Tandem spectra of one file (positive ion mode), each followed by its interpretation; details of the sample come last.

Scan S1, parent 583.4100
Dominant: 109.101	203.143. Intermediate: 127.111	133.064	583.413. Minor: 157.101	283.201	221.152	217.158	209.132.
Likely formula C40H54O3 ([M+H]+, ion C40H55O3+). Estimated probability 0.93. tR 14.3 min.
Fragment ions: 109.101 C8H13+; 127.111 C8H15O+; 133.064 C9H9O+; 157.101 C12H13+; 203.143 C14H19O+; 209.132 C16H17+; 217.158 C15H21O+; 221.152 C14H21O2+; 583.413 C40H55O3+ (precursor)
Chance of each structure for C40H54O3 [M+H]+: CC(C#CC1=C(C)CC(O)CC1(C)C)=CC=CC(C)=CC=CC=C(C)C=CC=C(C)C=CC(=O)C1(C)CC(O)CC1(C)C (in silico) (0.10); CC(C=CC=C(C)C=CC1=C(C)C(=O)CCC1(C)C)=CC=CC=C(C)C=CC=C(C)C=CC1C(C)C(=O)C(O)CC1(C)C (0.06); something else (0.84)

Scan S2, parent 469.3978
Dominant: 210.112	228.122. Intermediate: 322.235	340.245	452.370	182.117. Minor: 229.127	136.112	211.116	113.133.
Tentative composition C27H53N2O4+. Estimated probability 0.75. tR 14.4 min.
Fragment ions: 113.133 C8H17+; 136.112 C9H14N+; 182.117 C10H16NO2+; 210.112 C11H16NO3+; 228.122 C11H18NO4+; 452.370 C27H50NO4+

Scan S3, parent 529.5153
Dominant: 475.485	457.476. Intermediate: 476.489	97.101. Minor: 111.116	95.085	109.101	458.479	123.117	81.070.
The ion is C33H69O4+. Estimated probability 0.99. tR 14.4 min.
Fragment ions: 81.070 C6H9+; 95.085 C7H11+; 97.101 C7H13+; 109.101 C8H13+; 111.116 C8H15+; 123.117 C9H15+; 457.476 C33H61+; 475.485 C33H63O+

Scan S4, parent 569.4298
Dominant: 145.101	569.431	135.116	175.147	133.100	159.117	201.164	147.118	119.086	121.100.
[M+H]+ of C40H56O2. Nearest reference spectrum Zeaxanthin, CC(C=CC=C(C)C=CC1=C(C)CC(O)CC1(C)C)=CC=CC=C(C)C=CC=C(C)C=CC1=C(C)CC(O)CC1(C)C; the fit is partial, so an isomer is as likely. tR 14.4 min.
Fragment ions: 119.086 C9H11+; 175.147 C13H19+; 201.164 C15H21+; 569.431 C40H57O2+ (precursor)

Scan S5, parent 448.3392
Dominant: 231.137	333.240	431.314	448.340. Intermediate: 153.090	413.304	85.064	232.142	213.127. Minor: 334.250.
The ion is C27H46NO4+. Estimated probability 0.90. tR 14.5 min.
Fragment ions: 85.064 C5H9O+; 153.090 C9H13O2+; 213.127 C15H17O+; 231.137 C15H19O2+; 333.240 C21H33O3+; 334.250 C21H34O3+•; 413.304 C27H41O3+; 431.314 C27H43O4+; 448.340 C27H46NO4+ (precursor)

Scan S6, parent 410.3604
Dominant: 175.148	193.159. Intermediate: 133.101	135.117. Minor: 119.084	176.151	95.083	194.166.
The ion is C25H48NO3+. Estimated probability 0.97. tR 14.5 min.
Fragment ions: 119.084 C9H11+; 175.148 C13H19+; 193.159 C13H21O+

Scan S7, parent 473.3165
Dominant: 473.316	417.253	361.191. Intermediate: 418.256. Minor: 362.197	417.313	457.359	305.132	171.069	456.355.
No confident match or formula. tR 14.5 min.

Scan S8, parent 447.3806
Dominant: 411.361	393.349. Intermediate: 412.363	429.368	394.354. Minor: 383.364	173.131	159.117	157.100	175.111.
Likely formula C29H50O3 ([M+H]+, ion C29H51O3+). Estimated probability 0.96. tR 14.9 min.
Fragment ions: 173.131 C13H17+; 175.111 C12H15O+; 393.349 C29H45+; 411.361 C29H47O+

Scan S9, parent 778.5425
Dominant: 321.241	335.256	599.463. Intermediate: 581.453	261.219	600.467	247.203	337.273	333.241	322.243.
Fragments are those of a monogalactosyldiacylglycerol. Mass fits MGDG 17:3_18:3, C44H72O10, as [M+NH4]+. tR 15.0 min.
Fragment ions: 321.241 C20H33O3+; 333.241 C21H33O3+; 335.256 C21H35O3+; 337.273 C21H37O3+; 581.453 C38H61O4+; 599.463 C38H63O5+

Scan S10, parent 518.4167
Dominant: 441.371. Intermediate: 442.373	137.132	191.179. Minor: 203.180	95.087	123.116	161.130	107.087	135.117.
Likely formula C32H52O4 ([M+NH4]+, ion C32H56NO4+). Estimated probability 0.97. tR 15.0 min.
Fragment ions: 123.116 C9H15+; 137.132 C10H17+; 191.179 C14H23+; 203.180 C15H23+; 441.371 C30H49O2+

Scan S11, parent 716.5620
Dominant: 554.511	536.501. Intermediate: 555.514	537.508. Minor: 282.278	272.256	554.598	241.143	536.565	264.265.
The ion is C40H78NO9+. Estimated probability 0.97. tR 15.0 min.
Fragment ions: 282.278 C18H36NO+; 536.501 C34H66NO3+; 554.511 C34H68NO4+

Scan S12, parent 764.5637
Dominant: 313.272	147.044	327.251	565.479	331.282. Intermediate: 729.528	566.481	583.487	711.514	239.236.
Not annotated. tR 15.2 min.

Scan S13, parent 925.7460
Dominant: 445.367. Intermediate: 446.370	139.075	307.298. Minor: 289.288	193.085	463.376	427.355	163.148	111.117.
The ion is C58H101O8+. Estimated probability 0.90. tR 15.7 min.
Fragment ions: 139.075 C8H11O2+; 193.085 C11H13O3+; 289.288 C21H37+; 307.298 C21H39O+; 427.355 C29H47O2+; 445.367 C29H49O3+; 463.376 C29H51O4+

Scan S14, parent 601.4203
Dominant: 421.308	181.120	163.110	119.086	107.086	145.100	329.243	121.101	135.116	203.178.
The ion is C40H57O4+. Likely class: Prenol lipids. Estimated probability 1.00. tR 16.0 min.
Fragment ions: 107.086 C8H11+; 163.110 C11H15O+; 203.178 C15H23+; 421.308 C29H41O2+

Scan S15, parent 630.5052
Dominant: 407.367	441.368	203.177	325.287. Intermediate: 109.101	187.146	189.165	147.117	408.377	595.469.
Likely formula C39H64O5 ([M+NH4]+, ion C39H68NO5+). Estimated probability 0.92. tR 16.4 min.
Fragment ions: 109.101 C8H13+; 325.287 C24H37+; 407.367 C30H47+; 595.469 C39H63O4+

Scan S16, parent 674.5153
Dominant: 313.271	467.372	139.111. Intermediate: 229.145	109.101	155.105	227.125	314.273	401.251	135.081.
The ion is C37H72NO9+. Estimated probability 0.97. tR 16.4 min.
Fragment ions: 109.101 C8H13+; 135.081 C9H11O+; 139.111 C9H15O+; 155.105 C9H15O2+; 229.145 C15H19NO+•; 313.271 C19H37O3+; 401.251 C21H37O7+; 467.372 C28H51O5+

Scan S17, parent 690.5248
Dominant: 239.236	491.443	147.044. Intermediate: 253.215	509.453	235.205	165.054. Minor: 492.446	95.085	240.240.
Likely formula C41H68O7 ([M+NH4]+, ion C41H72NO7+). Estimated probability 0.98. tR 16.5 min.
Fragment ions: 95.085 C7H11+; 147.044 C9H7O2+; 165.054 C9H9O3+; 235.205 C16H27O+; 239.236 C16H31O+; 253.215 C16H29O2+; 491.443 C32H59O3+; 509.453 C32H61O4+

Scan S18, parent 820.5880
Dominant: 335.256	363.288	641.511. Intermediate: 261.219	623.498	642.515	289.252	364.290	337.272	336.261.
MGDG 18:3_20:3, C47H78O10, [M+NH4]+; monogalactosyldiacylglycerol by its class-specific fragments. tR 16.6 min.
Fragment ions: 261.219 C18H29O+; 289.252 C20H33O+; 335.256 C21H35O3+; 337.272 C21H37O3+; 363.288 C23H39O3+; 623.498 C41H67O4+; 641.511 C41H69O5+

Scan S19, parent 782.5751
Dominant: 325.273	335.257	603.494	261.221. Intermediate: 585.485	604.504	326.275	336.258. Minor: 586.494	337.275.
Head-group and chain ions give monogalactosyldiacylglycerol: MGDG 17:1_18:3, C44H76O10, [M+NH4]+. tR 16.7 min.
Fragment ions: 261.221 C18H29O+; 325.273 C20H37O3+; 335.257 C21H35O3+; 585.485 C38H65O4+; 603.494 C38H67O5+

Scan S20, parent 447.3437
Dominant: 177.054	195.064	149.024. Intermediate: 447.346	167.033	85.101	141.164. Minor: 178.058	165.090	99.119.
Likely formula C28H46O4 ([M+H]+, ion C28H47O4+). Likely class: Benzene and substituted derivatives. Estimated probability 0.93. tR 16.7 min.
Fragment ions: 85.101 C6H13+; 141.164 C10H21+; 149.024 C8H5O3+; 165.090 C10H13O2+; 167.033 C8H7O4+; 177.054 C10H9O3+; 195.064 C10H11O4+; 447.346 C28H47O4+ (precursor)
Chance of each structure for C28H46O4 [M+H]+: CC(CCC(=O)OCC=CCO)C1CCC2C3CCC4CC(O)CCC4(C)C3CCC12C (0.09); CC(CC(=O)OCC(C)(C)C)C1CCC2C3C(O)CC4CC(=O)CCC4(C)C3CCC12C (0.04); Didecyl phthalate, CCCCCCCCCCOC(=O)c1ccccc1C(=O)OCCCCCCCCCC (0.04); something else (0.83)

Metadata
Source given for the study: eudicotyledons
MS platform: Maxis II q-TOF
Preparation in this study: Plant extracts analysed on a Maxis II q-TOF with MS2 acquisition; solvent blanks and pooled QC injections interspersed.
Project: Various plant parts
Keywords: Euphorbia, LC-MS
